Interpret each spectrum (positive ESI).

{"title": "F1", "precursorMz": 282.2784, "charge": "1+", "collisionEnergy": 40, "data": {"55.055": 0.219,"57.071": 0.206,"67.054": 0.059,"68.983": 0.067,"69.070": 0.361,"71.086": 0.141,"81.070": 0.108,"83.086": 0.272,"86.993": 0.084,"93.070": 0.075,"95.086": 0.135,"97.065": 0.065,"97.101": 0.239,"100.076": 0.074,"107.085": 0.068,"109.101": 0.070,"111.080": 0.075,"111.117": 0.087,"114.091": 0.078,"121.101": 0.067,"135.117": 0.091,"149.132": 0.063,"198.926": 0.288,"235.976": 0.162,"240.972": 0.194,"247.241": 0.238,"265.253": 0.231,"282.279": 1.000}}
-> The ion is C18H36NO+. Class: Fatty Acyls. Confidence 0.99. It comes off at 311 s.
Peak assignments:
55.055 C4H7+
57.071 C4H9+
67.054 C5H7+
69.070 C5H9+
71.086 C5H11+
81.070 C6H9+
83.086 C6H11+ loss of C12H25NO
93.070 C7H9+ loss of C11H27NO
95.086 C7H11+ loss of C11H25NO
97.065 C6H9O+ loss of C12H27N
97.101 C7H13+ loss of C11H23NO
100.076 C5H10NO+ loss of C13H26
107.085 C8H11+ loss of C10H25NO
109.101 C8H13+ loss of C10H23NO
111.080 C7H11O+ loss of C11H25N
111.117 C8H15+ loss of C10H21NO
114.091 C6H12NO+ loss of C12H24
121.101 C9H13+ loss of C9H23NO
135.117 C10H15+ loss of C8H21NO
149.132 C11H17+ loss of C7H19NO
265.253 C18H33O+ loss of NH3
282.279 precursor

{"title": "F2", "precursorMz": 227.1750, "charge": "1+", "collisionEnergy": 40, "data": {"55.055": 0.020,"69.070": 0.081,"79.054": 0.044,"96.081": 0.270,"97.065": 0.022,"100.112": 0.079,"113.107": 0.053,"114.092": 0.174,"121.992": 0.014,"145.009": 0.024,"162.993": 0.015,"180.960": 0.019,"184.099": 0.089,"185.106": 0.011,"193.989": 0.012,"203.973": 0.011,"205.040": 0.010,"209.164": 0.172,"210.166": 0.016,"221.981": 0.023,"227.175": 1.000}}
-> The ion is C12H23N2O2+. Confidence 0.99. It comes off at 312 s.
Peak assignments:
55.055 C4H7+ loss of C8H16N2O2
69.070 C5H9+ loss of C7H14N2O2
79.054 C6H7+ loss of C6H16N2O2
96.081 C6H10N+ loss of C6H13NO2
97.065 C6H9O+ loss of C6H14N2O
100.112 C6H14N+ loss of C6H9NO2
113.107 C6H13N2+ loss of C6H10O2
114.092 C6H12NO+ loss of C6H11NO
227.175 precursor

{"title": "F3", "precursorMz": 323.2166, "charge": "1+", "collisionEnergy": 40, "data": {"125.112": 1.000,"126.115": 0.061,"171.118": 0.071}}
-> Not annotated. It comes off at 312 s.

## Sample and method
Species: Homo sapiens
Acquired on: Thermo Q Exactive HF-X Orbitrap
Sample metadata: material: gastric cancer cells; method: positive ion mode; strain: SNU-668 Erastin-resistant; genotype: ESRP1 knockdown (shRNA); treatment: Knockout; sample source: siESRP1_1
Dataset: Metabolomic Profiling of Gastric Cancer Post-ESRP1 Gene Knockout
